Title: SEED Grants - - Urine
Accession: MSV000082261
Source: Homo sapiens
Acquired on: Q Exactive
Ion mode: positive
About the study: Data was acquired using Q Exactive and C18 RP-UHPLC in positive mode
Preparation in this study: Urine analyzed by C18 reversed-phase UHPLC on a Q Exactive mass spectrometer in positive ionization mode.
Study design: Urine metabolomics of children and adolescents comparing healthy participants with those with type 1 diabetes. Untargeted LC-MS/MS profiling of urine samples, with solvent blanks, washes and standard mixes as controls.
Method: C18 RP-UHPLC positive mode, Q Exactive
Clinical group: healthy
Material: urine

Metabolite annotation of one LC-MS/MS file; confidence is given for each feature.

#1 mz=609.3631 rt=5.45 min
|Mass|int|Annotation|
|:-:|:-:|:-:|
|255.2104|999|C19H27+|
|273.2209|212|C19H29O+|
|147.1167|132|C11H15+|
|449.2527|121|C25H37O7+|
|159.1168|95|C12H15+|
|173.1326|78|C13H17+|
|161.1326|78|C12H17+|
|145.1012|76|C11H13+|
|256.2143|60||
|85.0648|57|C5H9O+|
|397.3108|47|C27H41O2+|
|113.0597|46|C6H9O2+|
|141.0182|38||
|415.3197|34||
|121.1012|33||
|95.0852|28||
|81.0701|28||
|109.1010|26||
Result: Likely formula C33H52O10 ([M+H]+, ion C33H53O10+). Likely class: Steroids and steroid derivatives. Estimated probability 0.97.

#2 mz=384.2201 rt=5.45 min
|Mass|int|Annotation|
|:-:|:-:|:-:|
|162.0220|999|C5H8NO3S+|
|81.0700|355|C6H9+|
|74.0062|256|C2H4NS+|
|95.0855|208|C7H11+|
|120.0113|203|C3H6NO2S+|
|109.1010|170|C8H13+|
|121.1008|168|C9H13+|
|138.0218|130|C3H8NO3S+|
|149.1325|110|C11H17+|
|120.9954|92|C3H5O3S+|
|180.0323|87|C5H10NO4S+|
|69.0702|82|C5H9+|
|135.1168|75|C10H15+|
|93.0698|75|C7H9+|
|107.0854|75|C8H11+|
|123.1169|73|C9H15+|
|85.0283|23||
|67.0547|23||
Result: Composition C20H34NO4S+; not identified further. Estimated probability 0.98.

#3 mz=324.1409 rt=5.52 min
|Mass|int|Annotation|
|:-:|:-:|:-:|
|155.0313|999|C5H8NaO4+|
|123.1167|750|C9H15+|
|277.1400|715||
|324.1422|283|C14H23NNaO6+ precursor|
|81.0699|258|C6H9+|
|115.0389|86|C5H7O3+|
|161.0601|79|C10H9O2+|
|240.9106|70||
|272.9111|67||
|266.8135|58||
Result: Likely formula C14H23NO6 ([M+Na]+, ion C14H23NNaO6+). Likely class: Fatty Acyls. Estimated probability 0.95.

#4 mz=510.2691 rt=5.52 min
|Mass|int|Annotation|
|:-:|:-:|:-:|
|317.2105|999|C20H29O3+|
|95.0855|385|C7H11+|
|299.1992|195|C20H27O2+|
|318.2151|87||
|109.1008|78|C8H13+|
|191.1065|76|C12H15O2+|
|460.0898|59||
|347.1126|57||
|446.7588|56||
|205.1218|53|C13H17O2+|
|275.1646|52|C17H23O3+|
|81.0700|51|C6H9+|
|161.2014|47||
|107.1033|45||
|93.9406|43||
|155.0739|39||
Result: Likely formula C26H36O9 ([M+NH4]+, ion C26H40NO9+). Estimated probability 0.96.

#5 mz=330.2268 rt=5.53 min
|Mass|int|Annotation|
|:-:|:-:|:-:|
|130.0498|999|C5H8NO3+|
|148.0603|988|C5H10NO4+|
|84.0445|319|C4H6NO+|
|102.0550|312|C4H8NO2+|
|57.0703|109|C4H9+|
|95.0854|59|C7H11+|
|81.0697|52|C6H9+|
|85.0283|41||
|109.1012|40|C8H13+|
|183.1741|38|C12H23O+|
|67.0544|37|C5H7+|
|71.0859|36|C5H11+|
|83.0856|35|C6H11+|
|161.1590|33||
|123.1162|28|C9H15+|
|99.1160|28||
|93.9460|27||
Result: Level 2: glutamate dodecanoic acid | C17H31NO5 | [M+H]+ | C(CCC)CCCCCCCC(=O)NC(CCC(=O)O)C(=O)O The spectrum does not place double bonds or branches.

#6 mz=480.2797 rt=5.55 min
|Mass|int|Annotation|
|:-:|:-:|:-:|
|169.1222|999|C10H17O2+|
|187.1328|632|C10H19O3+|
|133.1010|460|C10H13+|
|151.1117|341|C10H15O+|
|141.1272|242|C9H17O+|
|109.1011|217|C8H13+|
|107.0854|85|C8H11+|
|123.1168|61|C9H15+|
|81.0699|45|C6H9+|
|91.0542|41|C7H7+|
|170.1255|39||
|188.1362|29||
|85.0285|28||
|447.3455|28||
|105.0696|27||
|69.0701|25||
|67.0545|21||
|93.0701|21||
Result: Likely formula C22H38O10 ([M+NH4]+, ion C22H42NO10+). Likely class: Fatty Acyls. Estimated probability 0.96.

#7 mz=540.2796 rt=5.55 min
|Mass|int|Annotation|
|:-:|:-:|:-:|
|301.2152|999|C20H29O2+|
|205.1222|402|C13H17O2+|
|219.1380|399|C14H19O2+|
|231.1377|114|C15H19O2+|
|302.2180|70||
|259.1689|49|C17H23O2+|
|269.1891|32||
|220.1415|22||
|206.1259|19||
|177.0909|16||
|245.1532|15||
|141.0179|14||
Result: Likely formula C27H38O10 ([M+NH4]+, ion C27H42NO10+). Likely class: Prenol lipids. Estimated probability 0.98.

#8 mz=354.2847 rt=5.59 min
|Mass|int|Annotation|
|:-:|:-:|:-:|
|103.0753|999|C5H11O2+|
|59.0496|163|C3H7O+|
|308.8997|106||
|87.0442|88|C4H7O2+|
|101.0961|29||
|163.0024|26||
|258.9504|24||
|55.0547|24||
|163.1329|23||
|104.0787|20||
|149.1045|19||
|218.8669|19||
|57.0701|18||
Result: Likely formula C17H36O6 ([M+NH4]+, ion C17H40NO6+). Likely class: Organooxygen compounds. Estimated probability 0.93.
Candidates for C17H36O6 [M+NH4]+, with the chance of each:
CCCCOCCOCCOCOCCOCCOCCCC (0.28)
something else (0.72)

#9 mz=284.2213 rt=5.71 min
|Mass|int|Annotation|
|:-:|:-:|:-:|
|86.0964|999|C5H12N+|
|132.1019|853|C6H14NO2+|
|135.1169|201|C10H15+|
|284.2222|173|C16H30NO3+ precursor|
|69.0701|119|C5H9+|
|107.0853|62|C8H11+|
|89.0593|45||
|93.0696|43|C7H9+|
|97.0645|41|C6H9O+|
|238.2164|37||
|79.0542|35||
|67.0545|33||
|234.9768|30||
|175.8207|30||
|123.1166|28||
|57.0702|27||
|102.8985|27||
|85.0647|23||
Result: Likely formula C16H29NO3 ([M+H]+, ion C16H30NO3+). Likely class: Carboxylic acids and derivatives. Estimated probability 0.72.

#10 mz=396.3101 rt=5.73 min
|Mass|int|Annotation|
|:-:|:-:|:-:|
|85.0284|999|C4H5O2+|
|396.3104|413|C23H42NO4+ precursor|
|60.0811|124|C3H10N+|
|144.1022|64|C7H14NO2+|
|69.0699|36||
|129.9560|33||
|89.0743|30||
|121.1003|29||
|82.9454|29||
|84.0813|26||
|81.0697|26||
|61.0396|23||
Result: Composition C23H42NO4+; not identified further. Likely class: Fatty Acyls. Estimated probability 1.00.

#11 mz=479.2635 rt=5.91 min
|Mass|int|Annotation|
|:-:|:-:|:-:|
|123.1167|999|C9H15+|
|257.2263|728|C19H29+|
|303.2308|388|C20H31O2+|
|109.1011|362|C8H13+|
|149.1324|315|C11H17+|
|433.2582|270|C25H37O6+ (CH2O2 lost)|
|135.1167|258|C10H15+|
|133.1011|161|C10H13+|
|85.0284|139|C4H5O2+|
|121.1010|135|C9H13+|
|137.1330|125|C10H17+|
|147.1169|123|C11H15+|
|93.0699|111|C7H9+|
|81.0700|101|C6H9+|
|167.1068|95|C10H15O2+|
|285.2209|90|C20H29O+|
|201.1636|85|C15H21+|
|173.1326|83|C13H17+|
Result: Composition C26H39O8+; not identified further. Estimated probability 0.99.

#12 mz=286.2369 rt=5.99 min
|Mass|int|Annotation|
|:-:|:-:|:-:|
|86.0965|999|C5H12N+|
|132.1021|773|C6H14NO2+|
|141.1278|510|C9H17O+|
|169.1225|490|C10H17O2+|
|85.0286|359|C4H5O2+|
|186.1489|258|C10H20NO2+|
|133.1011|157|C10H13+|
|109.1012|135|C8H13+|
|240.9089|105||
|69.0701|94|C5H9+|
|95.0857|72|C7H11+|
|163.9256|65||
|81.0699|58|C6H9+|
|99.9580|56||
|84.0808|56|C5H10N+|
|71.9741|51||
Result: [M+H]+, C16H31NO3, CCCCCCCCCC(=O)NC(CC(C)C)C(=O)O, Leu-C10:0 [level 2] Stereochemistry is not determined.

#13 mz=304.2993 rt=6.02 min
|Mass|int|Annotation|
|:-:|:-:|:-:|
|304.2987|999|C21H38N+ precursor|
|91.0543|443|C7H7+|
|212.2371|215|C14H30N+ (C7H8 lost)|
|58.0656|103|C3H8N+|
|214.8728|51||
|60.8934|48||
|170.9844|46||
|166.9555|45||
Result: Benzododecinium, CCCCCCCCCCCC[N+](C)(C)Cc1ccccc1 or a close isomer (C21H38N, [M]+). Likely class: Benzene and substituted derivatives. Estimated probability 0.95.
Candidates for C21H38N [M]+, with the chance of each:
Benzododecinium, CCCCCCCCCCCC[N+](C)(C)Cc1ccccc1 (0.95)
something else (0.05)

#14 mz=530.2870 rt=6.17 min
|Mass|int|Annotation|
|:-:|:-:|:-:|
|103.0389|999|C4H7O3+|
|389.2674|371|C24H37O4+|
|57.0339|368|C3H5O+|
|91.0541|260|C7H7+|
|119.0854|230|C9H11+|
|157.0493|219|C7H9O4+|
|203.1793|162|C15H23+|
|79.0545|140|C6H7+|
|95.0857|138|C7H11+|
|67.0547|132|C5H7+|
|93.0700|130|C7H9+|
|105.0700|111|C8H9+|
|81.0701|101|C6H9+|
|117.0700|92|C9H9+|
|133.1014|56|C10H13+|
|131.0857|56|C10H11+|
|269.2258|55|C20H29+|
|157.1017|51|C12H13+|
Result: Composition C26H45NO8P+; not identified further. Likely class: Glycerophospholipids. Estimated probability 0.92.

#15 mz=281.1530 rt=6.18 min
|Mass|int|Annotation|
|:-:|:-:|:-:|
|281.1533|999|C19H21O2+ precursor|
|225.0909|582|C15H13O2+ (C4H8 lost)|
|57.0703|200|C4H9+|
|131.0489|193|C9H7O+|
|121.0285|190|C7H5O2+|
|207.0799|60|C15H11O+ (C4H10O lost)|
|81.0699|48|C6H9+|
|226.0921|47||
|78.0526|42||
|90.0253|41||
|90.8649|35||
Result: Ion formula probably C19H21O2+. Estimated probability 0.71.

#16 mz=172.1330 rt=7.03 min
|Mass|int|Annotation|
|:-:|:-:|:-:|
|109.1012|999|C8H13+ (CH5NO2 lost)|
|67.0545|521|C5H7+|
|149.9404|313||
|89.0710|132||
|72.0445|120||
|150.0143|113||
|155.1067|109|C9H15O2+ (NH3 lost)|
|90.9031|93||
|81.0699|83|C6H9+ (C3H9NO2 lost)|
|83.0856|83|C6H11+ (C3H7NO2 lost)|
|131.9295|77||
|119.0855|68|C9H11+ (2 H2O + NH3 lost)|
|122.0192|65||
|55.0547|61|C4H7+|
|95.0855|53|C7H11+ (C2H7NO2 lost)|
|111.0805|51|C7H11O+ (C2H7NO lost)|
|110.1043|47||
|137.0957|45|C9H13O+ (H2O + NH3 lost)|
Result: Likely formula C9H14O2 ([M+NH4]+, ion C9H18NO2+). Estimated probability 0.93.

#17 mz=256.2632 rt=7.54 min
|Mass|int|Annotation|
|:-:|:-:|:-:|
|256.2633|999|C16H34NO+ precursor|
|88.0759|106|C4H10NO+|
|102.0914|65|C5H12NO+|
|57.0703|51|C4H9+|
|116.1070|35|C6H14NO+|
|74.0602|19|C3H8NO+|
|71.0860|16|C5H11+|
|69.0700|13|C5H9+|
|89.0601|12||
|95.0852|12|C7H11+|
|233.9000|12||
|172.9419|11||
|83.0860|9|C6H11+|
Result: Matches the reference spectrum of Palmitamide. Formula C16H33NO, ion [M+H]+, structure CCCCCCCCCCCCCCCC(N)=O. Chain isomers are possible. Belongs to Lipids and lipid-like molecules > Fatty Acyls.

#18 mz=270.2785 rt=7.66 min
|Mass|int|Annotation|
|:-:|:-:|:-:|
|270.2785|999|C17H36NO+ precursor|
|158.1540|361|C9H20NO+|
|71.0859|244|C5H11+|
|57.0703|241|C4H9+|
|228.2323|84|C14H30NO+ (C3H6 lost)|
|97.0646|24|C6H9O+|
|229.8176|22||
|80.9476|21||
|98.0015|21||
Result: Likely formula C17H35NO ([M+H]+, ion C17H36NO+). Estimated probability 0.96.
Candidates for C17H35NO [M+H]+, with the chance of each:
N,N-bis(2-ethylhexyl)formamide, CCCCC(CC)CN(C=O)CC(CC)CCCC (0.28)
N,N-dioctylformamide, CCCCCCCCN(C=O)CCCCCCCC (0.06)
N-octylnonanamide, CCCCCCCCNC(=O)CCCCCCCC (0.04)
something else (0.62)

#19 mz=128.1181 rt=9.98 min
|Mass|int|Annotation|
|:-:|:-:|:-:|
|111.0916|999|C6H11N2+ (NH3 lost)|
|87.0917|630|C4H11N2+ (C2H3N lost)|
|70.0655|566|C4H8N+ (C2H6N2 lost)|
|59.0607|265|C2H7N2+ (C4H7N lost)|
|85.0760|230|C4H9N2+ (C2H5N lost)|
|86.0603|136||
|128.1178|81|C6H14N3+ precursor|
|88.0757|77||
|84.0808|67|C5H10N+ (CH4N2 lost)|
|83.0606|63|C4H7N2+ (C2H7N lost)|
|58.0656|54|C3H8N+ (C3H6N2 lost)|
|86.0849|39||
|86.0556|37||
|64.0752|36||
|54.0455|35||
|56.0415|33||
Result: Composition C6H14N3+; not identified further. Estimated probability 1.00.

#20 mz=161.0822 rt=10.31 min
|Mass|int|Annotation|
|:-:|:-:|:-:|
|120.0558|999|C6H6N3+ (C2H3N lost)|
|161.0822|628|C8H9N4+ precursor|
|79.0292|369|C4H3N2+ (C4H6N2 lost)|
|80.0370|348|C4H4N2+•|
|121.0635|329|C6H7N3+•|
|138.0662|295||
|93.0448|228|C5H5N2+ (C3H4N2 lost)|
|133.0632|78||
|68.0498|70|C4H6N+ (C4H3N3 lost)|
|77.9276|59||
|98.9929|56||
Result: Composition C8H9N4+; not identified further. Estimated probability 1.00.

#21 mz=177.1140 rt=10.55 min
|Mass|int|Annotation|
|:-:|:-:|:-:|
|177.1137|999|C9H13N4+ precursor|
|135.0793|795|C7H9N3+•|
|95.0604|718|C5H7N2+ (C4H6N2 lost)|
|134.0713|668|C7H8N3+ (C2H5N lost)|
|82.0526|550||
|136.0480|371||
|54.0343|338|C3H4N+|
|136.0876|274|C7H10N3+ (C2H3N lost)|
|94.0526|216|C5H6N2+•|
|68.0499|169|C4H6N+|
|175.0977|135||
|108.0681|134|C6H8N2+•|
|150.1027|131|C8H12N3+ (HCN lost)|
|93.0447|78|C5H5N2+ (C4H8N2 lost)|
|161.0823|68|C8H9N4+ (CH4 lost)|
|124.0871|66|C6H10N3+ (C3H3N lost)|
|86.0238|49||
|83.0606|47|C4H7N2+ (C5H6N2 lost)|
Result: Composition C9H13N4+; not identified further. Estimated probability 0.91.

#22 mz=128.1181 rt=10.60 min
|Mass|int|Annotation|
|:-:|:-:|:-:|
|111.0917|999|C6H11N2+ (NH3 lost)|
|87.0918|430|C4H11N2+ (C2H3N lost)|
|70.0655|366|C4H8N+ (C2H6N2 lost)|
|59.0608|200|C2H7N2+ (C4H7N lost)|
|85.0762|195|C4H9N2+ (C2H5N lost)|
|128.1181|116|C6H14N3+ precursor|
|88.0758|61||
|84.0807|60|C5H10N+ (CH4N2 lost)|
|58.0654|52|C3H8N+ (C3H6N2 lost)|
|86.0600|49||
|60.0448|34||
|83.0605|34||
|100.0756|26||
|86.0965|24||
|68.0444|21||
Result: Composition C6H14N3+; not identified further. Estimated probability 1.00.

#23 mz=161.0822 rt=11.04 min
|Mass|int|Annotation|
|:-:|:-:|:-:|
|120.0556|999|C6H6N3+ (C2H3N lost)|
|161.0826|742|C8H9N4+ precursor|
|80.0370|574|C4H4N2+•|
|121.0634|492|C6H7N3+•|
|79.0292|448|C4H3N2+ (C4H6N2 lost)|
|138.0661|281||
|93.0448|122|C5H5N2+ (C3H4N2 lost)|
|133.0640|108|C7H7N3+•|
|134.0707|76|C7H8N3+ (HCN lost)|
|159.0663|74||
|68.0499|47|C4H6N+ (C4H3N3 lost)|
|90.9414|40||
Result: Composition C8H9N4+; not identified further. Estimated probability 1.00.

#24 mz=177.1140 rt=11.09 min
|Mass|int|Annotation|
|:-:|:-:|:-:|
|177.1135|999|C9H13N4+ precursor|
|135.0791|768|C7H9N3+•|
|95.0604|517|C5H7N2+ (C4H6N2 lost)|
|134.0713|351|C7H8N3+ (C2H5N lost)|
|82.0526|348||
|136.0479|279||
|54.0343|241|C3H4N+|
|136.0878|197|C7H10N3+ (C2H3N lost)|
|94.0525|197|C5H6N2+•|
|68.0497|113|C4H6N+|
|175.0974|98||
|124.0868|43|C6H10N3+ (C3H3N lost)|
|150.1023|43|C8H12N3+ (HCN lost)|
|120.0560|41|C6H6N3+ (C3H7N lost)|
|161.0823|35|C8H9N4+ (CH4 lost)|
|83.0606|32|C4H7N2+ (C5H6N2 lost)|
|108.0680|31||
|119.0488|30||
Result: Likely formula C9H12N4 ([M+H]+, ion C9H13N4+). Estimated probability 0.90.

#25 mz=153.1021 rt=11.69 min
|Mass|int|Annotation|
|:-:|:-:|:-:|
|153.1021|999|C8H13N2O+ precursor|
|111.0915|421|C6H11N2+ (C2H2O lost)|
|112.0872|398||
|110.0713|284||
|111.0665|192||
|95.0604|190|C5H7N2+ (C3H6O lost)|
|112.0758|164|C6H10NO+ (C2H3N lost)|
|59.0609|160|C2H7N2+ (C6H6O lost)|
|97.0096|159||
|71.0606|142|C3H7N2+ (C5H6O lost)|
|111.0795|119|C7H11O+ (CH2N2 lost)|
|97.0759|78|C5H9N2+ (C3H4O lost)|
|88.0042|76||
|124.0865|70||
|112.0942|65||
|70.0653|65|C4H8N+ (C4H5NO lost)|
|94.0650|65|C6H8N+ (C2H5NO lost)|
|109.0759|58|C6H9N2+ (C2H4O lost)|
Result: Composition C8H13N2O+; not identified further. Another ion of the same compound would help confirm this. Estimated probability 0.91.

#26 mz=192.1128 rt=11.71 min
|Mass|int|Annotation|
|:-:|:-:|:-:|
|192.1120|999|C10H14N3O+ precursor|
|150.1022|377|C8H12N3+ (C2H2O lost)|
|109.0761|162|C6H9N2+ (C4H5NO lost)|
|175.0869|93|C10H11N2O+ (NH3 lost)|
|149.0820|65||
|123.0913|53|C7H11N2+ (C3H3NO lost)|
|103.0800|43||
Result: Likely formula C10H13N3O ([M+H]+, ion C10H14N3O+). Estimated probability 0.91.

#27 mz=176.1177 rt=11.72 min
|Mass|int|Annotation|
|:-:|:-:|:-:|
|176.1181|999|C10H14N3+ precursor|
|134.0711|84|C7H8N3+ (C3H6 lost)|
|135.0908|78|C8H11N2+ (C2H3N lost)|
|135.0788|74|C7H9N3+•|
|159.0910|57|C10H11N2+ (NH3 lost)|
|136.0989|57|C8H12N2+•|
|158.0710|54||
|136.0866|48|C7H10N3+ (C3H4 lost)|
|148.0866|42|C8H10N3+ (C2H4 lost)|
|161.0947|39|C9H11N3+•|
|136.0482|38||
|95.0602|35|C5H7N2+ (C5H7N lost)|
|82.0527|17||
|149.1069|15|C9H13N2+ (HCN lost)|
|135.0661|15||
|133.0761|14|C8H9N2+ (C2H5N lost)|
|159.0661|13||
|150.1026|13|C8H12N3+ (C2H2 lost)|
Result: Composition C10H14N3+; not identified further. Estimated probability 0.98.

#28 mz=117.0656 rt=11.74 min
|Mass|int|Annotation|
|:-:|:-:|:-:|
|56.0499|999|C3H6N+ (CH3NO2 lost)|
|85.0397|980|C3H5N2O+ (CH4O lost)|
|117.0658|648|C4H9N2O2+ precursor|
|76.0395|423|C2H6NO2+ (C2H3N lost)|
|75.0555|125|C2H7N2O+ (C2H2O lost)|
|72.0810|117||
|100.1119|101||
|58.0656|97|C3H8N+ (CHNO2 lost)|
|59.0608|75|C2H7N2+ (C2H2O2 lost)|
|98.0964|74||
|70.0654|61||
|60.0447|54|C2H6NO+ (C2H3NO lost)|
|74.0795|43||
|73.0763|34||
|86.0964|33||
|74.0965|32||
|60.0641|25||
|72.0558|23||
Result: Composition C4H9N2O2+; not identified further. Estimated probability 1.00.

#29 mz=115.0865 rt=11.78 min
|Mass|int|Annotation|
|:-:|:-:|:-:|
|73.0762|999|C3H9N2+ (C2H2O lost)|
|59.0608|670|C2H7N2+ (C3H4O lost)|
|56.0499|264|C3H6N+ (C2H5NO lost)|
|115.0866|172|C5H11N2O+ precursor|
|74.0602|140|C3H8NO+ (C2H3N lost)|
|72.0810|126|C4H10N+ (HNCO lost)|
|70.0654|122|C4H8N+ (CH3NO lost)|
|60.0448|62|C2H6NO+ (C3H5N lost)|
|74.0966|57||
|57.0340|50|C3H5O+ (C2H6N2 lost)|
|86.0712|38||
|71.0606|31||
|58.0656|30||
|98.0963|30||
|98.0598|25||
|74.0714|24||
|55.0546|23||
|97.0760|20||
Result: Composition C5H11N2O+; not identified further. Estimated probability 1.00.
